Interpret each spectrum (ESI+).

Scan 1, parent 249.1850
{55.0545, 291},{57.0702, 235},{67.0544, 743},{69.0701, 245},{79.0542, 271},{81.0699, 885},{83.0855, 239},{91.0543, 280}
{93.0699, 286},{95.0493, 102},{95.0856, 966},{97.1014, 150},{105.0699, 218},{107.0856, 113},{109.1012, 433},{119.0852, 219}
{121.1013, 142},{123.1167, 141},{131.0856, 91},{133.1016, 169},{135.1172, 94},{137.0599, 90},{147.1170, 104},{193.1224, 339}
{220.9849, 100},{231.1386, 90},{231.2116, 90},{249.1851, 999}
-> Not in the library, but it fragments like b-Caryophyllene oxide (C=C1CCC2OC2(C)CCC2C1CC2(C)C) offset by +27.9949 = +CO. Ion C16H25O2+, neutral C16H24O2. Treat the relationship as a lead only. Retention 12 s.
Assigned peaks: 55.0545: C4H7+ | 57.0702: C4H9+ | 67.0544: C5H7+ | 69.0701: C5H9+ | 79.0542: C6H7+ | 81.0699: C6H9+ | 83.0855: C6H11+ | 91.0543: C7H7+ | 93.0699: C7H9+ | 95.0493: C6H7O+ | 95.0856: C7H11+ | 97.1014: C7H13+ | 105.0699: C8H9+ | 107.0856: C8H11+ | 109.1012: C8H13+ | 119.0852: C9H11+ | 121.1013: C9H13+ | 123.1167: C9H15+ | 131.0856: C10H11+ | 133.1016: C10H13+ | 135.1172: C10H15+ | 137.0599: C8H9O2+ | 147.1170: C11H15+ | 193.1224: C12H17O2+ loss of C4H8 | 249.1851: precursor

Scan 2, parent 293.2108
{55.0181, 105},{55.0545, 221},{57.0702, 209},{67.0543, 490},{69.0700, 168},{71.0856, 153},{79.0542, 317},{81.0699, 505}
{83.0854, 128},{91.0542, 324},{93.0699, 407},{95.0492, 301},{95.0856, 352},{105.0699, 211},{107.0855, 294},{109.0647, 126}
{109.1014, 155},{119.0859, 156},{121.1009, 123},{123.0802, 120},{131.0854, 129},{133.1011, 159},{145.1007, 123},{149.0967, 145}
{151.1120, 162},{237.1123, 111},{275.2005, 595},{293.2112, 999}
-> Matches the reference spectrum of FA 18:3;O2: C18H30O4, ion [M+H-H2O]+. Class: fatty acid. Retention 175 s.
Assigned peaks: 55.0181: C3H3O+ | 55.0545: C4H7+ | 57.0702: C4H9+ | 67.0543: C5H7+ | 69.0700: C5H9+ | 71.0856: C5H11+ | 79.0542: C6H7+ | 81.0699: C6H9+ | 83.0854: C6H11+ | 91.0542: C7H7+ | 93.0699: C7H9+ | 95.0492: C6H7O+ | 95.0856: C7H11+ | 105.0699: C8H9+ | 107.0855: C8H11+ | 109.0647: C7H9O+ | 109.1014: C8H13+ | 119.0859: C9H11+ | 121.1009: C9H13+ | 123.0802: C8H11O+ | 131.0854: C10H11+ | 133.1011: C10H13+ | 145.1007: C11H13+ | 149.0967: C10H13O+ | 151.1120: C10H15O+ | 275.2005: C18H27O2+ loss of H2O | 293.2112: precursor

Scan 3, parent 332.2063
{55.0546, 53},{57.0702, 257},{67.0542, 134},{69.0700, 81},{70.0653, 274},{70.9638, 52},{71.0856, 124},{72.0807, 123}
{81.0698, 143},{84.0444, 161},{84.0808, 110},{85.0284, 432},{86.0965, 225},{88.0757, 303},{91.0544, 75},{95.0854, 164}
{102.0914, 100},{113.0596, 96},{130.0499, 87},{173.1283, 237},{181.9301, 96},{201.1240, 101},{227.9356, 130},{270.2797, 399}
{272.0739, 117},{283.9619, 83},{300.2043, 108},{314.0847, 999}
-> Lipid: CAR 9:1;O2 (C16H29NO6, [M+H]+). Retention 175 s.
Assigned peaks: 55.0546: C4H7+ | 57.0702: C4H9+ | 67.0542: C5H7+ | 69.0700: C5H9+ | 70.0653: C4H8N+ | 71.0856: C5H11+ | 72.0807: C4H10N+ | 81.0698: C6H9+ | 84.0444: C4H6NO+ | 84.0808: C5H10N+ | 85.0284: C4H5O2+ | 86.0965: C5H12N+ | 88.0757: C4H10NO+ | 91.0544: C7H7+ | 95.0854: C7H11+ | 102.0914: C5H12NO+ | 113.0596: C6H9O2+ | 130.0499: C5H8NO3+

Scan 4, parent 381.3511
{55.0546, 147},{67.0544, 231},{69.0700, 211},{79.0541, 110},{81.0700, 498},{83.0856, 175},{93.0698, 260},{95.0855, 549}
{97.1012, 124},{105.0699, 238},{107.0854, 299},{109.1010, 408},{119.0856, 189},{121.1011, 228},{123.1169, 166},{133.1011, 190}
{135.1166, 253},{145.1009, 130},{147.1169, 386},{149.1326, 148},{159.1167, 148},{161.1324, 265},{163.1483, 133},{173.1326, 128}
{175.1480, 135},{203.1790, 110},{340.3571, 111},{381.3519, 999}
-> Ion formula C28H45+; adduct and structure open. Class: Steroids and steroid derivatives. Confidence 0.99. Retention 228 s.
Assigned peaks: 55.0546: C4H7+ | 67.0544: C5H7+ | 69.0700: C5H9+ | 79.0541: C6H7+ | 81.0700: C6H9+ | 83.0856: C6H11+ | 93.0698: C7H9+ | 95.0855: C7H11+ | 97.1012: C7H13+ | 105.0699: C8H9+ | 107.0854: C8H11+ | 109.1010: C8H13+ | 119.0856: C9H11+ | 121.1011: C9H13+ | 123.1169: C9H15+ | 133.1011: C10H13+ | 135.1166: C10H15+ | 145.1009: C11H13+ | 147.1169: C11H15+ | 149.1326: C11H17+ | 159.1167: C12H15+ | 161.1324: C12H17+ | 163.1483: C12H19+ | 173.1326: C13H17+ | 175.1480: C13H19+ | 203.1790: C15H23+ | 381.3519: precursor

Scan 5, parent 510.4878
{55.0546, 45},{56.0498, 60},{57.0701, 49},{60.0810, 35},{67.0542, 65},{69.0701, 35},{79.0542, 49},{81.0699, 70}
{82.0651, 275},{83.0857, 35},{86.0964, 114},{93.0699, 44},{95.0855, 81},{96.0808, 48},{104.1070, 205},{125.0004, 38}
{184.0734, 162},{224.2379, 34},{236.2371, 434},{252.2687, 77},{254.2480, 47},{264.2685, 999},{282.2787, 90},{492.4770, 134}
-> Lipid: Cer 32:1;O2 (C32H63NO3, [M+H]+). Retention 230 s.
Assigned peaks: 55.0546: C4H7+ | 56.0498: C3H6N+ | 57.0701: C4H9+ | 67.0542: C5H7+ | 79.0542: C6H7+ | 81.0699: C6H9+ | 82.0651: C5H8N+ | 93.0699: C7H9+ | 95.0855: C7H11+ | 96.0808: C6H10N+ | 236.2371: C16H30N+ | 252.2687: C17H34N+ | 254.2480: C16H32NO+ | 264.2685: C18H34N+ | 282.2787: C18H36NO+ | 492.4770: C32H62NO2+ loss of H2O

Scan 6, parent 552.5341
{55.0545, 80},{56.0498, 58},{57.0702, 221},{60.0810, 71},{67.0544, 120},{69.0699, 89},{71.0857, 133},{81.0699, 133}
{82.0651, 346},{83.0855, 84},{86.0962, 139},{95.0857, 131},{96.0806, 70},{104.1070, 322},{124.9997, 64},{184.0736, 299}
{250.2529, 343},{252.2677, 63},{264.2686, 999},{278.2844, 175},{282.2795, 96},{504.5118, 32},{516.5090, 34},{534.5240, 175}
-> Level 3: Cer 35:1;O2 | C35H69NO3 | [M+H]+. Retention 249 s.
Assigned peaks: 55.0545: C4H7+ | 56.0498: C3H6N+ | 57.0702: C4H9+ | 67.0544: C5H7+ | 69.0699: C5H9+ | 71.0857: C5H11+ | 81.0699: C6H9+ | 82.0651: C5H8N+ | 83.0855: C6H11+ | 95.0857: C7H11+ | 96.0806: C6H10N+ | 250.2529: C17H32N+ | 252.2677: C17H34N+ | 264.2686: C18H34N+ | 278.2844: C19H36N+ | 282.2795: C18H36NO+ | 534.5240: C35H68NO2+ loss of H2O

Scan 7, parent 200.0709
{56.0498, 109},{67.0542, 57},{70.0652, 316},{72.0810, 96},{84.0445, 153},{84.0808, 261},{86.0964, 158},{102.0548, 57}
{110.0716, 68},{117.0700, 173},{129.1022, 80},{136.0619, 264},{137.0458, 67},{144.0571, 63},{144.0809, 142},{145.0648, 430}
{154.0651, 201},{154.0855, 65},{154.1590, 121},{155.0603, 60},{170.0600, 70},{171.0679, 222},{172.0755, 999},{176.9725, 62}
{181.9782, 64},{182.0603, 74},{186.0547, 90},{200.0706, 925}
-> Ion formula C12H10NO2+; adduct and structure open. Confidence 0.95. Retention 33 s.
Assigned peaks: 84.0445: C4H6NO+ | 117.0700: C9H9+ loss of C3HNO2 | 144.0809: C10H10N+ loss of C2O2 | 145.0648: C10H9O+ loss of C2HNO | 154.0651: C11H8N+ loss of CH2O2 | 170.0600: C11H8NO+ loss of CH2O | 171.0679: C11H9NO+• | 172.0755: C11H10NO+ loss of CO | 182.0603: C12H8NO+ loss of H2O | 186.0547: C11H8NO2+ loss of CH2 | 200.0706: precursor

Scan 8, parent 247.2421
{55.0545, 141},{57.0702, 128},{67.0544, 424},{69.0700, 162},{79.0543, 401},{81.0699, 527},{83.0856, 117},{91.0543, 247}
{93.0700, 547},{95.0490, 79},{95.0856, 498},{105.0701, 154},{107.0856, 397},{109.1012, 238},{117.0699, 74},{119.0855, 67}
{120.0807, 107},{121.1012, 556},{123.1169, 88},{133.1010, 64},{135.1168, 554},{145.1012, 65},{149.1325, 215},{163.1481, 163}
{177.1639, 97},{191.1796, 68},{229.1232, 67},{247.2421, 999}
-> Level 4: C18H31+. Retention 10 s.
Assigned peaks: 55.0545: C4H7+ | 57.0702: C4H9+ | 67.0544: C5H7+ | 69.0700: C5H9+ | 79.0543: C6H7+ | 81.0699: C6H9+ | 83.0856: C6H11+ | 91.0543: C7H7+ | 93.0700: C7H9+ | 95.0856: C7H11+ | 105.0701: C8H9+ | 107.0856: C8H11+ | 109.1012: C8H13+ | 119.0855: C9H11+ | 121.1012: C9H13+ | 123.1169: C9H15+ | 133.1010: C10H13+ | 135.1168: C10H15+ | 149.1325: C11H17+ loss of C7H14 | 163.1481: C12H19+ loss of C6H12 | 177.1639: C13H21+ loss of C5H10 | 191.1796: C14H23+ loss of C4H8 | 247.2421: precursor

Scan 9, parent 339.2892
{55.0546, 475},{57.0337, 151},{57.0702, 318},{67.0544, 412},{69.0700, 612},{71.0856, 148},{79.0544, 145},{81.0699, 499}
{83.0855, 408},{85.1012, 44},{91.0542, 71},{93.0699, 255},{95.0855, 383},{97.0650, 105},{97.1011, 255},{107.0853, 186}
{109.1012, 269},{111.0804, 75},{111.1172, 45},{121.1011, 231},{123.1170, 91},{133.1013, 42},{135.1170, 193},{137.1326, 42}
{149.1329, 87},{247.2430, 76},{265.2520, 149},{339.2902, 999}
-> Likely formula C21H40O4 ([M+H-H2O]+, ion C21H39O3+). Class: Glycerolipids. Confidence 0.96. Retention 7 s.
Assigned peaks: 55.0546: C4H7+ | 57.0337: C3H5O+ | 57.0702: C4H9+ | 67.0544: C5H7+ | 69.0700: C5H9+ | 71.0856: C5H11+ | 79.0544: C6H7+ | 81.0699: C6H9+ | 83.0855: C6H11+ | 85.1012: C6H13+ | 91.0542: C7H7+ | 93.0699: C7H9+ | 95.0855: C7H11+ | 97.0650: C6H9O+ | 97.1011: C7H13+ | 107.0853: C8H11+ | 109.1012: C8H13+ | 111.0804: C7H11O+ | 111.1172: C8H15+ | 121.1011: C9H13+ | 123.1170: C9H15+ | 133.1013: C10H13+ | 135.1170: C10H15+ | 137.1326: C10H17+ | 149.1329: C11H17+ | 265.2520: C18H33O+ loss of C3H6O2 | 339.2902: precursor

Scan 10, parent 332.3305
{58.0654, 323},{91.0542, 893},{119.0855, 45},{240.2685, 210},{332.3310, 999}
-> [M]+ of C23H42N: Benzyl-dimethyl-tetradecylammonium, CCCCCCCCCCCCCC[N+](C)(C)Cc1ccccc1, or an isomer much like it. Class: Benzene and substituted derivatives. Confidence 0.96. Retention 184 s.
Ranked candidates for C23H42N [M]+: Benzyl-dimethyl-tetradecylammonium, CCCCCCCCCCCCCC[N+](C)(C)Cc1ccccc1 96% | not listed 4%
Assigned peaks: 58.0654: C3H8N+ | 91.0542: C7H7+ | 119.0855: C9H11+ | 240.2685: C16H34N+ loss of C7H8 | 332.3310: precursor

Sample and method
Source: Mus musculus
Mass spectrometer: Q Exactive
Study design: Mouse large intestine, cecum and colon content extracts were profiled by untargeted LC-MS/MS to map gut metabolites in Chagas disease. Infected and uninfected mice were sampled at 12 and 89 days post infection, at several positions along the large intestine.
This injection: health: Chagas disease; method: reverse phase C8, positive ESI, Q Exactive Plus, ddMS2; setting: 7.5 cm from anus; time: 89 days post infection; material: large intestine tissue; treatment: Trypanosoma cruzi infection
Study: Mice GIMap Large-Intestine Positive
